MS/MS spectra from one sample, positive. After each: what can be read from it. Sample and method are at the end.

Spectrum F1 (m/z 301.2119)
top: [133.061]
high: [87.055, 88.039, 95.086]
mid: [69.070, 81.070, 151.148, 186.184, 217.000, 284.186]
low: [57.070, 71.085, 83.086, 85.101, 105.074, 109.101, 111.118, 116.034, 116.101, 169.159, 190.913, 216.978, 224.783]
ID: Ion formula C15H29N2O4+; adduct and structure open. Estimated probability 1.00. Eluted at 5.6 min.
Peak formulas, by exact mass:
  69.070: C5H9+
  81.070: C6H9+
  85.101: C6H13+
  87.055: C3H7N2O+
  88.039: C3H6NO2+
  95.086: C7H11+
  109.101: C8H13+
  133.061: C4H9N2O3+
  151.148: C11H19+
  284.186: C15H26NO4+ loss of NH3

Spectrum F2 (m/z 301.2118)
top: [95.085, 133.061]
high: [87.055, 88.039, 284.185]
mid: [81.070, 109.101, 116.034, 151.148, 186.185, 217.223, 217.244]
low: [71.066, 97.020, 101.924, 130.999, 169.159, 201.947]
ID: Ion formula C15H29N2O4+; adduct and structure open. Likely class: Carboxylic acids and derivatives. Estimated probability 1.00. Eluted at 5.6 min.
Peak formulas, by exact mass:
  81.070: C6H9+
  87.055: C3H7N2O+
  88.039: C3H6NO2+
  95.085: C7H11+
  109.101: C8H13+
  116.034: C4H6NO3+
  133.061: C4H9N2O3+
  151.148: C11H19+
  186.185: C11H24NO+
  284.185: C15H26NO4+ loss of NH3

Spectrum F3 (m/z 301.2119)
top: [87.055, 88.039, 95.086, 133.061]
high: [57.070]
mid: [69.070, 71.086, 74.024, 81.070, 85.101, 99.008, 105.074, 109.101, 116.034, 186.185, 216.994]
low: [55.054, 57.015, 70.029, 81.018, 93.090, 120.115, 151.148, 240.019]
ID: Ion formula C15H29N2O4+; adduct and structure open. Estimated probability 1.00. Eluted at 5.6 min.
Peak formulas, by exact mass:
  55.054: C4H7+
  57.070: C4H9+
  69.070: C5H9+
  71.086: C5H11+
  74.024: C2H4NO2+
  81.018: CH5O4+
  81.070: C6H9+
  85.101: C6H13+
  87.055: C3H7N2O+
  88.039: C3H6NO2+
  95.086: C7H11+
  99.008: C4H3O3+
  109.101: C8H13+
  116.034: C4H6NO3+
  133.061: C4H9N2O3+
  151.148: C11H19+
  186.185: C11H24NO+

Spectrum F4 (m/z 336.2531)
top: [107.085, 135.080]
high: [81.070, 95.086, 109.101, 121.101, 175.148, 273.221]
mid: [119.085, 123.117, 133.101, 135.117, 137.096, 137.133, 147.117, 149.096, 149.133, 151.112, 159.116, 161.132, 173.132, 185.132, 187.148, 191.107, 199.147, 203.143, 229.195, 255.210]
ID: Ion formula C20H34NO3+; adduct and structure open. Estimated probability 1.00. Eluted at 5.9 min.
Peak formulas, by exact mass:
  81.070: C6H9+
  95.086: C7H11+
  107.085: C8H11+
  109.101: C8H13+
  119.085: C9H11+
  121.101: C9H13+
  123.117: C9H15+
  133.101: C10H13+
  135.080: C9H11O+
  135.117: C10H15+
  137.096: C9H13O+
  137.133: C10H17+
  147.117: C11H15+
  149.096: C10H13O+
  149.133: C11H17+
  151.112: C10H15O+
  159.116: C12H15+
  161.132: C12H17+
  173.132: C13H17+
  175.148: C13H19+
  187.148: C14H19+
  191.107: C12H15O2+
  203.143: C14H19O+
  229.195: C17H25+
  255.210: C19H27+ loss of CH7NO3
  273.221: C19H29O+ loss of CH5NO2

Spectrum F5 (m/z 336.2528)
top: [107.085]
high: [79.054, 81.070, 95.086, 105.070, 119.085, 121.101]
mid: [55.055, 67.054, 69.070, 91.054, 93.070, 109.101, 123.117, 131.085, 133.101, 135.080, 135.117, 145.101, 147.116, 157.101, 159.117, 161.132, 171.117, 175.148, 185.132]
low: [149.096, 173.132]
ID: Likely formula C20H30O3 ([M+NH4]+, ion C20H34NO3+). Estimated probability 0.94. Eluted at 5.9 min.
Peak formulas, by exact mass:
  55.055: C4H7+
  67.054: C5H7+
  69.070: C5H9+
  79.054: C6H7+
  81.070: C6H9+
  91.054: C7H7+
  93.070: C7H9+
  95.086: C7H11+
  105.070: C8H9+
  107.085: C8H11+
  109.101: C8H13+
  119.085: C9H11+
  121.101: C9H13+
  123.117: C9H15+
  131.085: C10H11+
  133.101: C10H13+
  135.080: C9H11O+
  135.117: C10H15+
  145.101: C11H13+
  147.116: C11H15+
  149.096: C10H13O+
  157.101: C12H13+
  159.117: C12H15+
  161.132: C12H17+
  171.117: C13H15+
  173.132: C13H17+
  175.148: C13H19+

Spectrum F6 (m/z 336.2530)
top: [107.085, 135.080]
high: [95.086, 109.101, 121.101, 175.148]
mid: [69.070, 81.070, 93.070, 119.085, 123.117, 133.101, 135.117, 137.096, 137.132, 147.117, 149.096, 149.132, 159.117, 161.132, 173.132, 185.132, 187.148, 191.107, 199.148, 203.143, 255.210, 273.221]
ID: Ion formula C20H34NO3+; adduct and structure open. Estimated probability 1.00. Eluted at 5.9 min.
Peak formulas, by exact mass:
  69.070: C5H9+
  81.070: C6H9+
  93.070: C7H9+
  95.086: C7H11+
  107.085: C8H11+
  109.101: C8H13+
  119.085: C9H11+
  121.101: C9H13+
  123.117: C9H15+
  133.101: C10H13+
  135.080: C9H11O+
  135.117: C10H15+
  137.096: C9H13O+
  137.132: C10H17+
  147.117: C11H15+
  149.096: C10H13O+
  149.132: C11H17+
  159.117: C12H15+
  161.132: C12H17+
  173.132: C13H17+
  175.148: C13H19+
  187.148: C14H19+
  191.107: C12H15O2+
  203.143: C14H19O+
  255.210: C19H27+ loss of CH7NO3
  273.221: C19H29O+ loss of CH5NO2

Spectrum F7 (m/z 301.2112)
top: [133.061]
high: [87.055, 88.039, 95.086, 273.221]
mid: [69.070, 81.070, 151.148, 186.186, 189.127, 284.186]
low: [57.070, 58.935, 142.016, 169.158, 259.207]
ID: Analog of Asn-C12:0 (CCCCCCCCCCCC(=O)NC(CC(N)=O)C(=O)O); mass difference -14.0157, -CH2. (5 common, 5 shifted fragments) Likely C15H28N2O4, observed as [M+H]+. The scaffold is a hypothesis. Eluted at 5.7 min.
Peak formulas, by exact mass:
  69.070: C5H9+
  81.070: C6H9+
  87.055: C3H7N2O+
  88.039: C3H6NO2+
  95.086: C7H11+
  133.061: C4H9N2O3+
  151.148: C11H19+
  169.158: C11H21O+
  186.186: C11H24NO+
  284.186: C15H26NO4+ loss of NH3

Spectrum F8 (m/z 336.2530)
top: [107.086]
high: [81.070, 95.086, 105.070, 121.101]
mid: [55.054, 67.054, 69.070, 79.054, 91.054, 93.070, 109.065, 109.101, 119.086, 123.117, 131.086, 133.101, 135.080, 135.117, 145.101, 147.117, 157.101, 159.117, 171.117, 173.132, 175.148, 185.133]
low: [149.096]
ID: Likely formula C20H30O3 ([M+NH4]+, ion C20H34NO3+). Estimated probability 0.94. Eluted at 5.9 min.
Peak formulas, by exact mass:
  55.054: C4H7+
  67.054: C5H7+
  69.070: C5H9+
  79.054: C6H7+
  81.070: C6H9+
  91.054: C7H7+
  93.070: C7H9+
  95.086: C7H11+
  105.070: C8H9+
  107.086: C8H11+
  109.065: C7H9O+
  109.101: C8H13+
  119.086: C9H11+
  121.101: C9H13+
  123.117: C9H15+
  131.086: C10H11+
  133.101: C10H13+
  135.080: C9H11O+
  135.117: C10H15+
  145.101: C11H13+
  147.117: C11H15+
  149.096: C10H13O+
  157.101: C12H13+
  159.117: C12H15+
  171.117: C13H15+
  173.132: C13H17+
  175.148: C13H19+

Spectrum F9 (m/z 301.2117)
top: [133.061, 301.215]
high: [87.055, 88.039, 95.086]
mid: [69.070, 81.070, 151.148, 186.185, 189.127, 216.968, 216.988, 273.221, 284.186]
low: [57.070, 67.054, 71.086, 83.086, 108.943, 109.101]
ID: Level 3: C15H28N2O4 | [M+H]+ | CCCCCCCCCCC(=O)NC(CC(N)=O)C(=O)O or isomer Chain isomers are possible. Eluted at 5.7 min.
Peak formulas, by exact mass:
  57.070: C4H9+
  67.054: C5H7+
  69.070: C5H9+
  71.086: C5H11+
  81.070: C6H9+
  83.086: C6H11+
  87.055: C3H7N2O+
  88.039: C3H6NO2+
  95.086: C7H11+
  109.101: C8H13+
  133.061: C4H9N2O3+
  151.148: C11H19+
  186.185: C11H24NO+
  301.215: C15H29N2O4+ (precursor)

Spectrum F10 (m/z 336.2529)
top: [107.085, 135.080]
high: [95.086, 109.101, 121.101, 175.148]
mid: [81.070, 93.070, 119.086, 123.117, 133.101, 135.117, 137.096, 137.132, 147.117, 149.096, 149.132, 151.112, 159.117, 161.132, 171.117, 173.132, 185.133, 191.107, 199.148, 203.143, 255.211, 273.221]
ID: Ion formula C20H34NO3+; adduct and structure open. Estimated probability 1.00. Eluted at 5.9 min.
Peak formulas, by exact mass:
  81.070: C6H9+
  93.070: C7H9+
  95.086: C7H11+
  107.085: C8H11+
  109.101: C8H13+
  119.086: C9H11+
  121.101: C9H13+
  123.117: C9H15+
  133.101: C10H13+
  135.080: C9H11O+
  135.117: C10H15+
  137.096: C9H13O+
  137.132: C10H17+
  147.117: C11H15+
  149.096: C10H13O+
  149.132: C11H17+
  151.112: C10H15O+
  159.117: C12H15+
  161.132: C12H17+
  171.117: C13H15+
  173.132: C13H17+
  175.148: C13H19+
  191.107: C12H15O2+
  203.143: C14H19O+
  255.211: C19H27+ loss of CH7NO3
  273.221: C19H29O+ loss of CH5NO2

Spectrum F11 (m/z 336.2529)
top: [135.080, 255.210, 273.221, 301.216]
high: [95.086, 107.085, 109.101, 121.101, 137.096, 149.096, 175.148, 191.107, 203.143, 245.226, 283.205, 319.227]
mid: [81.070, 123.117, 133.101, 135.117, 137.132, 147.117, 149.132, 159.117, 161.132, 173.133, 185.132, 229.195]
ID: Ion formula C20H34NO3+; adduct and structure open. Estimated probability 1.00. Eluted at 5.9 min.
Peak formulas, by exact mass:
  81.070: C6H9+
  95.086: C7H11+
  107.085: C8H11+
  109.101: C8H13+
  121.101: C9H13+
  123.117: C9H15+
  133.101: C10H13+
  135.080: C9H11O+
  135.117: C10H15+
  137.096: C9H13O+
  137.132: C10H17+
  147.117: C11H15+
  149.096: C10H13O+
  149.132: C11H17+
  159.117: C12H15+
  161.132: C12H17+
  173.133: C13H17+
  175.148: C13H19+
  191.107: C12H15O2+
  203.143: C14H19O+
  229.195: C17H25+
  245.226: C18H29+ loss of C2H5NO3
  255.210: C19H27+ loss of CH7NO3
  273.221: C19H29O+ loss of CH5NO2
  283.205: C20H27O+ loss of 2 H2O + NH3
  301.216: C20H29O2+ loss of H2O + NH3
  319.227: C20H31O3+ loss of NH3

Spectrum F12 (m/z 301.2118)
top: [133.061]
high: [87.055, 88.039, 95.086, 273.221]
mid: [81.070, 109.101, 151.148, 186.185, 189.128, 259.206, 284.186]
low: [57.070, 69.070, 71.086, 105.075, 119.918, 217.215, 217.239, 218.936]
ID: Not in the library, but it fragments like Asn-C12:0 (CCCCCCCCCCCC(=O)NC(CC(N)=O)C(=O)O) offset by -14.0157 = -CH2. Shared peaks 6, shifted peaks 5. Ion C15H29N2O4+, neutral C15H28N2O4. The link is tentative. Eluted at 5.6 min.
Peak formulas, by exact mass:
  69.070: C5H9+
  71.086: C5H11+
  81.070: C6H9+
  87.055: C3H7N2O+
  88.039: C3H6NO2+
  95.086: C7H11+
  109.101: C8H13+
  133.061: C4H9N2O3+
  151.148: C11H19+
  186.185: C11H24NO+
  284.186: C15H26NO4+ loss of NH3

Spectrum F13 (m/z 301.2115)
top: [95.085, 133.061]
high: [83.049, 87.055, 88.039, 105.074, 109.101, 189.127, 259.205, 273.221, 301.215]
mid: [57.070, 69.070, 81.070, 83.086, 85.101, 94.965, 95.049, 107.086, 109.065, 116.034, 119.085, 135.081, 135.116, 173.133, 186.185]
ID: Likely formula C15H28N2O4 ([M+H]+, ion C15H29N2O4+). Estimated probability 0.96. Eluted at 5.7 min.
Peak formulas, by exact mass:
  57.070: C4H9+
  69.070: C5H9+
  81.070: C6H9+
  83.049: C5H7O+
  83.086: C6H11+
  85.101: C6H13+
  87.055: C3H7N2O+
  88.039: C3H6NO2+
  95.049: C6H7O+
  95.085: C7H11+
  107.086: C8H11+
  109.065: C7H9O+
  109.101: C8H13+
  116.034: C4H6NO3+
  119.085: C9H11+
  133.061: C4H9N2O3+
  135.081: C9H11O+
  135.116: C10H15+
  186.185: C11H24NO+
  189.127: C13H17O+
  301.215: C15H29N2O4+ (precursor)

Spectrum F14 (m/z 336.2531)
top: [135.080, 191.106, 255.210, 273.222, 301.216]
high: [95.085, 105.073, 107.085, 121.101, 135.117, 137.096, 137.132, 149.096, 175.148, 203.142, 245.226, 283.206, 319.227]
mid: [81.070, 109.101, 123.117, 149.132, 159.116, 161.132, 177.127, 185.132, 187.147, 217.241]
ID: Ion formula C20H34NO3+; adduct and structure open. Estimated probability 1.00. Eluted at 5.9 min.
Peak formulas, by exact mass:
  81.070: C6H9+
  95.085: C7H11+
  107.085: C8H11+
  109.101: C8H13+
  121.101: C9H13+
  123.117: C9H15+
  135.080: C9H11O+
  135.117: C10H15+
  137.096: C9H13O+
  137.132: C10H17+
  149.096: C10H13O+
  149.132: C11H17+
  159.116: C12H15+
  161.132: C12H17+
  175.148: C13H19+
  177.127: C12H17O+
  187.147: C14H19+
  191.106: C12H15O2+
  203.142: C14H19O+
  245.226: C18H29+ loss of C2H5NO3
  255.210: C19H27+ loss of CH7NO3
  273.222: C19H29O+ loss of CH5NO2
  283.206: C20H27O+ loss of 2 H2O + NH3
  301.216: C20H29O2+ loss of H2O + NH3
  319.227: C20H31O3+ loss of NH3

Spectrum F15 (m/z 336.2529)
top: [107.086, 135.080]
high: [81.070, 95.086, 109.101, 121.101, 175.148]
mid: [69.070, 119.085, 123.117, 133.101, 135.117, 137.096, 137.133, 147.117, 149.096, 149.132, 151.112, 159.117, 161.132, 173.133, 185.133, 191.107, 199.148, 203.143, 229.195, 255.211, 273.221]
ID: Ion formula C20H34NO3+; adduct and structure open. Estimated probability 1.00. Eluted at 5.9 min.
Peak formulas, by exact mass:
  69.070: C5H9+
  81.070: C6H9+
  95.086: C7H11+
  107.086: C8H11+
  109.101: C8H13+
  119.085: C9H11+
  121.101: C9H13+
  123.117: C9H15+
  133.101: C10H13+
  135.080: C9H11O+
  135.117: C10H15+
  137.096: C9H13O+
  137.133: C10H17+
  147.117: C11H15+
  149.096: C10H13O+
  149.132: C11H17+
  151.112: C10H15O+
  159.117: C12H15+
  161.132: C12H17+
  173.133: C13H17+
  175.148: C13H19+
  191.107: C12H15O2+
  203.143: C14H19O+
  229.195: C17H25+
  255.211: C19H27+ loss of CH7NO3
  273.221: C19H29O+ loss of CH5NO2

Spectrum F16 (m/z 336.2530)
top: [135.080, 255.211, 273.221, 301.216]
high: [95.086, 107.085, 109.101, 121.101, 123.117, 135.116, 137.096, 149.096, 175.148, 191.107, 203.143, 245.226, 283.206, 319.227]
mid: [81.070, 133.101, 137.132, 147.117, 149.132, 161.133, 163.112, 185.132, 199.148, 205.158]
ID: Ion formula C20H34NO3+; adduct and structure open. Estimated probability 1.00. Eluted at 5.9 min.
Peak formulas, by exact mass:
  81.070: C6H9+
  95.086: C7H11+
  107.085: C8H11+
  109.101: C8H13+
  121.101: C9H13+
  123.117: C9H15+
  133.101: C10H13+
  135.080: C9H11O+
  135.116: C10H15+
  137.096: C9H13O+
  137.132: C10H17+
  147.117: C11H15+
  149.096: C10H13O+
  149.132: C11H17+
  161.133: C12H17+
  163.112: C11H15O+
  175.148: C13H19+
  191.107: C12H15O2+
  203.143: C14H19O+
  205.158: C14H21O+
  245.226: C18H29+ loss of C2H5NO3
  255.211: C19H27+ loss of CH7NO3
  273.221: C19H29O+ loss of CH5NO2
  283.206: C20H27O+ loss of 2 H2O + NH3
  301.216: C20H29O2+ loss of H2O + NH3
  319.227: C20H31O3+ loss of NH3

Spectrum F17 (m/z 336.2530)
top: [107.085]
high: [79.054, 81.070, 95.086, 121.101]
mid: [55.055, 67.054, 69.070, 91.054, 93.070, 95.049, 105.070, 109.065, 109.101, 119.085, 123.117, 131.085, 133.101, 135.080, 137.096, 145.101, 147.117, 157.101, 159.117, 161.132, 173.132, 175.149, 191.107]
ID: Likely formula C20H30O3 ([M+NH4]+, ion C20H34NO3+). Estimated probability 0.94. Eluted at 5.8 min.
Peak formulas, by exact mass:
  55.055: C4H7+
  67.054: C5H7+
  69.070: C5H9+
  79.054: C6H7+
  81.070: C6H9+
  91.054: C7H7+
  93.070: C7H9+
  95.049: C6H7O+
  95.086: C7H11+
  105.070: C8H9+
  107.085: C8H11+
  109.065: C7H9O+
  109.101: C8H13+
  119.085: C9H11+
  121.101: C9H13+
  123.117: C9H15+
  131.085: C10H11+
  133.101: C10H13+
  135.080: C9H11O+
  137.096: C9H13O+
  145.101: C11H13+
  147.117: C11H15+
  157.101: C12H13+
  159.117: C12H15+
  161.132: C12H17+
  173.132: C13H17+
  175.149: C13H19+
  191.107: C12H15O2+

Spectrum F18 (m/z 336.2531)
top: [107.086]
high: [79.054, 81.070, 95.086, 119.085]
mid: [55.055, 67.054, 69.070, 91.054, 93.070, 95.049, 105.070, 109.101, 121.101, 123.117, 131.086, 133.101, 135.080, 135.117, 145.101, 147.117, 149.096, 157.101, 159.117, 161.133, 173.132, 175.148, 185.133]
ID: Likely formula C20H30O3 ([M+NH4]+, ion C20H34NO3+). Estimated probability 0.94. Eluted at 5.9 min.
Peak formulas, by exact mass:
  55.055: C4H7+
  67.054: C5H7+
  69.070: C5H9+
  79.054: C6H7+
  81.070: C6H9+
  91.054: C7H7+
  93.070: C7H9+
  95.049: C6H7O+
  95.086: C7H11+
  105.070: C8H9+
  107.086: C8H11+
  109.101: C8H13+
  119.085: C9H11+
  121.101: C9H13+
  123.117: C9H15+
  131.086: C10H11+
  133.101: C10H13+
  135.080: C9H11O+
  135.117: C10H15+
  145.101: C11H13+
  147.117: C11H15+
  149.096: C10H13O+
  157.101: C12H13+
  159.117: C12H15+
  161.133: C12H17+
  173.132: C13H17+
  175.148: C13H19+

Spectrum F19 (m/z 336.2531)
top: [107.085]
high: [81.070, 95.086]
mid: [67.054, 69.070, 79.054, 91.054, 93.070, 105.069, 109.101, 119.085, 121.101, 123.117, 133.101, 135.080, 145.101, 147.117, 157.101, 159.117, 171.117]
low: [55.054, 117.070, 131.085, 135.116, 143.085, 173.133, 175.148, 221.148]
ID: Likely formula C20H30O3 ([M+NH4]+, ion C20H34NO3+). Estimated probability 0.94. Eluted at 5.9 min.
Peak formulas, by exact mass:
  67.054: C5H7+
  69.070: C5H9+
  79.054: C6H7+
  81.070: C6H9+
  91.054: C7H7+
  93.070: C7H9+
  95.086: C7H11+
  105.069: C8H9+
  107.085: C8H11+
  109.101: C8H13+
  117.070: C9H9+
  119.085: C9H11+
  121.101: C9H13+
  123.117: C9H15+
  133.101: C10H13+
  135.080: C9H11O+
  145.101: C11H13+
  147.117: C11H15+
  157.101: C12H13+
  159.117: C12H15+
  171.117: C13H15+
  173.133: C13H17+

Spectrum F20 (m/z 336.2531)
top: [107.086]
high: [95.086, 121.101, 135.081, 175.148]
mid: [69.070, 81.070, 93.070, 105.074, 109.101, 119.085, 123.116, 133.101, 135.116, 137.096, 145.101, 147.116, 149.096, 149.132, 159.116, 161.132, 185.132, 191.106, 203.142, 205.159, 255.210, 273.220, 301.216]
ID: Ion formula C20H34NO3+; adduct and structure open. Likely class: Prenol lipids. Estimated probability 1.00. Eluted at 5.9 min.
Peak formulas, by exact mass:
  69.070: C5H9+
  81.070: C6H9+
  93.070: C7H9+
  95.086: C7H11+
  107.086: C8H11+
  109.101: C8H13+
  119.085: C9H11+
  121.101: C9H13+
  123.116: C9H15+
  133.101: C10H13+
  135.081: C9H11O+
  135.116: C10H15+
  137.096: C9H13O+
  145.101: C11H13+
  147.116: C11H15+
  149.096: C10H13O+
  149.132: C11H17+
  159.116: C12H15+
  161.132: C12H17+
  175.148: C13H19+
  191.106: C12H15O2+
  203.142: C14H19O+
  205.159: C14H21O+
  255.210: C19H27+ loss of CH7NO3
  273.220: C19H29O+ loss of CH5NO2
  301.216: C20H29O2+ loss of H2O + NH3

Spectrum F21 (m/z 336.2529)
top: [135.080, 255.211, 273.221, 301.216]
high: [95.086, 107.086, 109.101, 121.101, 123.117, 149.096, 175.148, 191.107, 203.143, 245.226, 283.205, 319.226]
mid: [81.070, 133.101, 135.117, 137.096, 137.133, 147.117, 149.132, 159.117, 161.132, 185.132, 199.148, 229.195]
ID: Ion formula C20H34NO3+; adduct and structure open. Estimated probability 1.00. Eluted at 5.9 min.
Peak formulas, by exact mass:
  81.070: C6H9+
  95.086: C7H11+
  107.086: C8H11+
  109.101: C8H13+
  121.101: C9H13+
  123.117: C9H15+
  133.101: C10H13+
  135.080: C9H11O+
  135.117: C10H15+
  137.096: C9H13O+
  137.133: C10H17+
  147.117: C11H15+
  149.096: C10H13O+
  149.132: C11H17+
  159.117: C12H15+
  161.132: C12H17+
  175.148: C13H19+
  191.107: C12H15O2+
  203.143: C14H19O+
  229.195: C17H25+
  245.226: C18H29+ loss of C2H5NO3
  255.211: C19H27+ loss of CH7NO3
  273.221: C19H29O+ loss of CH5NO2
  283.205: C20H27O+ loss of 2 H2O + NH3
  301.216: C20H29O2+ loss of H2O + NH3
  319.226: C20H31O3+ loss of NH3

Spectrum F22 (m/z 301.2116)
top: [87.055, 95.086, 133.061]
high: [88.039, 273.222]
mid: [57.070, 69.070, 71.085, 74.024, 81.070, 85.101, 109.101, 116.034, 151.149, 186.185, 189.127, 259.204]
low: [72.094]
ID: Ion formula C15H29N2O4+; adduct and structure open. Estimated probability 1.00. Eluted at 5.6 min.
Peak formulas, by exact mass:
  57.070: C4H9+
  69.070: C5H9+
  71.085: C5H11+
  74.024: C2H4NO2+
  81.070: C6H9+
  85.101: C6H13+
  87.055: C3H7N2O+
  88.039: C3H6NO2+
  95.086: C7H11+
  109.101: C8H13+
  116.034: C4H6NO3+
  133.061: C4H9N2O3+
  151.149: C11H19+
  186.185: C11H24NO+
  189.127: C13H17O+

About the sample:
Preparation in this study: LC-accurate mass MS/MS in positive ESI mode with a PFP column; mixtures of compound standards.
Sample metadata: run type: standard; material: mixture of reference compounds (metabolites and exposome chemicals); method: positive ESI, PFP column
Title: 2022 CASMI Contest - Raw Data
